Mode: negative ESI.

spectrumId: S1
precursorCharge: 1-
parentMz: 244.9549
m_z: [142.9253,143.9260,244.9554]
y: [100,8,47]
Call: Ion C5H5BrF3N2O-; neutral C5H6BrF3N2O, RDBE 2; structure open. It comes off at 11.6 min. CE 40.
Peak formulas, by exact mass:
- 142.9253 C3BrN2-
- 244.9554 C5H5BrF3N2O- (precursor)

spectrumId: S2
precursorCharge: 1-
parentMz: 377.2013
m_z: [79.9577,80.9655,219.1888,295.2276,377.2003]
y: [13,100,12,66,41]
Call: The ion is C18H33O6S-. It comes off at 11.9 min. CE 40.
Peak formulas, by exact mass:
- 80.9655 HO3S-
- 377.2003 C18H33O6S- (precursor)

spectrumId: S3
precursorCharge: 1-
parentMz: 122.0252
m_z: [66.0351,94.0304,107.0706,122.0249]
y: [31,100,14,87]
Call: Likely formula C6H5NO2 ([M-H]-, ion C6H4NO2-). It comes off at 11.9 min. CE 40.
Structure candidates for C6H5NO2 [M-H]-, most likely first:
- 0.09 3-Hydroxyisonicotinaldehyde, O=Cc1ccncc1O
- 0.04 4-oxo-1H-pyridine-2-carbaldehyde, O=Cc1cc(=O)cc[nH]1
- 0.03 2-methylpyridine-3,4-dione, CC1=NC=CC(=O)C1=O
- 0.84 none of these
Peak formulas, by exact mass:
- 66.0351 C4H4N- (loss of C2O2)
- 94.0304 C5H4NO- (loss of CO)
- 122.0249 C6H4NO2- (precursor)

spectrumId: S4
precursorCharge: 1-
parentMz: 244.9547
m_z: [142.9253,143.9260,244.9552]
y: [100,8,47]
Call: Best formula C5H6BrF3N2O as [M-H]-; not identified further. It comes off at 11.9 min. CE 40.
Peak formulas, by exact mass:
- 142.9253 C3BrN2-
- 244.9552 C5H5BrF3N2O- (precursor)

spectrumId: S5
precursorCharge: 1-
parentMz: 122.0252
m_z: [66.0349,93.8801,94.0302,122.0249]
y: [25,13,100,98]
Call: Likely formula C6H5NO2 ([M-H]-, ion C6H4NO2-). It comes off at 12.4 min. CE 40.
Structure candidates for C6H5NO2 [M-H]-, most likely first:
- 0.07 3-Hydroxyisonicotinaldehyde, O=Cc1ccncc1O
- 0.04 4-oxo-1H-pyridine-2-carbaldehyde, O=Cc1cc(=O)cc[nH]1
- 0.04 2-methylpyridine-3,4-dione, CC1=NC=CC(=O)C1=O
- 0.85 none of these
Peak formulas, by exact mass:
- 66.0349 C4H4N- (loss of C2O2)
- 94.0302 C5H4NO- (loss of CO)
- 122.0249 C6H4NO2- (precursor)

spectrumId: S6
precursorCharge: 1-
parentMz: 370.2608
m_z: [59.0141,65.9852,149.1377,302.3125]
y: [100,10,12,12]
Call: The ion is C20H36NO5-. It comes off at 12.5 min. CE 40.
Peak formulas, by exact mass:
- 59.0141 C2H3O2-

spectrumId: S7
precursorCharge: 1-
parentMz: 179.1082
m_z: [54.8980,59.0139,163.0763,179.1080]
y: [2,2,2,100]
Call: The ion is C11H15O2-. It comes off at 12.7 min. CE 40.
Peak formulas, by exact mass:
- 59.0139 C2H3O2-
- 163.0763 C10H11O2- (loss of CH4)
- 179.1080 C11H15O2- (precursor)

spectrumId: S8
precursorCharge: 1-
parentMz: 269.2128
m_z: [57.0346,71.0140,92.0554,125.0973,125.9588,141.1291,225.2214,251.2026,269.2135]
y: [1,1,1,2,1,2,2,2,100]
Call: The ion is C16H29O3-. It comes off at 13.3 min. CE 40.
Peak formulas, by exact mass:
- 57.0346 C3H5O-
- 71.0140 C3H3O2-
- 125.0973 C8H13O-
- 141.1291 C9H17O-
- 251.2026 C16H27O2- (loss of H2O)
- 269.2135 C16H29O3- (precursor)

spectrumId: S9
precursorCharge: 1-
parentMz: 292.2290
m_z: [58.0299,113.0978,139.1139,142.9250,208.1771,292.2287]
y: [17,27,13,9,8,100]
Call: The ion is C18H30NO2-. It comes off at 13.4 min. CE 40.
Peak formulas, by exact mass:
- 58.0299 C2H4NO-
- 113.0978 C7H13O-
- 139.1139 C9H15O-
- 292.2287 C18H30NO2- (precursor)

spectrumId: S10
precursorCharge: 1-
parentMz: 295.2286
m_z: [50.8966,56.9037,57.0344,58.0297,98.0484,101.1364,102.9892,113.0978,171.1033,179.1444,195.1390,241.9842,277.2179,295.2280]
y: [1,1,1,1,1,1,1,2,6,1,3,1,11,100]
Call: The ion is C18H31O3-. Class: Fatty Acyls. It comes off at 13.5 min. CE 40.
Peak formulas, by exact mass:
- 57.0344 C3H5O-
- 113.0978 C7H13O-
- 171.1033 C9H15O3-
- 179.1444 C12H19O-
- 195.1390 C12H19O2-
- 277.2179 C18H29O2- (loss of H2O)
- 295.2280 C18H31O3- (precursor)

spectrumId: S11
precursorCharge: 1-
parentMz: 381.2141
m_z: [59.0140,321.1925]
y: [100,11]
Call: Formula only (level 4): ion C17H33O9-; adduct uncertain. It comes off at 13.5 min. CE 40.
Peak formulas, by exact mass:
- 59.0140 C2H3O2-
- 321.1925 C15H29O7- (loss of C2H4O2)

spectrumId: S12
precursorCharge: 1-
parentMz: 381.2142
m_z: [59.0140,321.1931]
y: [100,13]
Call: Formula only (level 4): ion C17H33O9-; adduct uncertain. It comes off at 13.7 min. CE 40.
Peak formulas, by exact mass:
- 59.0140 C2H3O2-
- 321.1931 C15H29O7- (loss of C2H4O2)

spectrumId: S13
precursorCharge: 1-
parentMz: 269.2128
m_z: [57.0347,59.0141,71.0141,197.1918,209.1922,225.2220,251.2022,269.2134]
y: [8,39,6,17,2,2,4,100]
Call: The ion is C16H29O3-. Class: Fatty Acyls. It comes off at 13.8 min. CE 40.
Peak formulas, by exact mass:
- 57.0347 C3H5O-
- 59.0141 C2H3O2-
- 71.0141 C3H3O2-
- 197.1918 C13H25O- (loss of C3H4O2)
- 209.1922 C14H25O- (loss of C2H4O2)
- 225.2220 C15H29O- (loss of CO2)
- 251.2022 C16H27O2- (loss of H2O)
- 269.2134 C16H29O3- (precursor)

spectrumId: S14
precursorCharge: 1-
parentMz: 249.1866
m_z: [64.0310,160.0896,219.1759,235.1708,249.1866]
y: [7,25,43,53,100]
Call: Likely formula C16H26O2 ([M-H]-, ion C16H25O2-). Class: Benzene and substituted derivatives. It comes off at 13.8 min. CE 40.
Structure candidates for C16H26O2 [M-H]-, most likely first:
- 0.24 2,6-ditert-butyl-4-(methoxymethyl)phenol, COCc1cc(C(C)(C)C)c(O)c(C(C)(C)C)c1
- 0.06 4-(methoxymethyl)-2,6-bis(2-methylpropyl)phenol, COCc1cc(CC(C)C)c(O)c(CC(C)C)c1
- 0.06 Cc1cc(C(C)(C)CC(C)(C)C)cc(CO)c1O
- 0.04 2,6-di(butan-2-yl)-4-(methoxymethyl)phenol, CCC(C)c1cc(COC)cc(C(C)CC)c1O
- 0.60 none of these
Peak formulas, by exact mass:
- 64.0310 C5H4-•
- 160.0896 C11H12O-•
- 219.1759 C15H23O- (loss of CH2O)
- 235.1708 C15H23O2- (loss of CH2)
- 249.1866 C16H25O2- (precursor)

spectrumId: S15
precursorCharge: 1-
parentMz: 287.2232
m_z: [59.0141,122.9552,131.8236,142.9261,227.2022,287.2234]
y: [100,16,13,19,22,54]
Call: The ion is C16H31O4-. It comes off at 13.9 min. CE 40.
Peak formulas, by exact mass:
- 59.0141 C2H3O2-
- 227.2022 C14H27O2- (loss of C2H4O2)
- 287.2234 C16H31O4- (precursor)

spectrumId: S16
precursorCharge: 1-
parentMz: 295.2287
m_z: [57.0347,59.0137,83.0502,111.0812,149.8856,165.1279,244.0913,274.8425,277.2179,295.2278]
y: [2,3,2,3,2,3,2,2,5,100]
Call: The ion is C18H31O3-. It comes off at 13.9 min. CE 40.
Peak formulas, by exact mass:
- 57.0347 C3H5O-
- 59.0137 C2H3O2-
- 83.0502 C5H7O-
- 111.0812 C7H11O-
- 277.2179 C18H29O2- (loss of H2O)
- 295.2278 C18H31O3- (precursor)

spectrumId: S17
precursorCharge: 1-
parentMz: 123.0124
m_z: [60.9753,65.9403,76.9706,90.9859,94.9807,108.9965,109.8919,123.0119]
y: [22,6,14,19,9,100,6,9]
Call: Tentative composition C3H7O3S-. It comes off at 14.0 min. CE 40.
Peak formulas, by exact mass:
- 60.9753 CHOS- (loss of C2H6O2)
- 76.9706 CHO2S- (loss of C2H6O)
- 90.9859 C2H3O2S- (loss of CH4O)
- 94.9807 CH3O3S- (loss of C2H4)
- 108.9965 C2H5O3S- (loss of CH2)
- 123.0119 C3H7O3S- (precursor)

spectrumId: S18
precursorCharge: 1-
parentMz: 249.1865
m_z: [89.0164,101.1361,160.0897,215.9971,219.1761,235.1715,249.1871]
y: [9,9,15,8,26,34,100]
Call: Likely formula C16H26O2 ([M-H]-, ion C16H25O2-). Class: Benzene and substituted derivatives. It comes off at 14.0 min. CE 40.
Structure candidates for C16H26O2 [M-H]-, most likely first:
- 0.23 2,6-ditert-butyl-4-(methoxymethyl)phenol, COCc1cc(C(C)(C)C)c(O)c(C(C)(C)C)c1
- 0.06 4-(methoxymethyl)-2,6-bis(2-methylpropyl)phenol, COCc1cc(CC(C)C)c(O)c(CC(C)C)c1
- 0.06 Cc1cc(C(C)(C)CC(C)(C)C)cc(CO)c1O
- 0.04 2,6-di(butan-2-yl)-4-(methoxymethyl)phenol, CCC(C)c1cc(COC)cc(C(C)CC)c1O
- 0.61 none of these
Peak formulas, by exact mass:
- 160.0897 C11H12O-•
- 219.1761 C15H23O- (loss of CH2O)
- 235.1715 C15H23O2- (loss of CH2)
- 249.1871 C16H25O2- (precursor)

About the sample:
Species: Mus musculus
Acquired on: Thermo Q Exactive HF hybrid Orbitrap
Strain: FVB129 (wild-type control for FMR1)
Genotype: wild type
Material: anterior cingulate cortex
Sample: sample source: Anterior Cingulate Cortex; chromatography: Reversed phase; Thermo Hypersil GOLD aQ (100 x 2.1mm,1.9um); treatment: WT
Dataset: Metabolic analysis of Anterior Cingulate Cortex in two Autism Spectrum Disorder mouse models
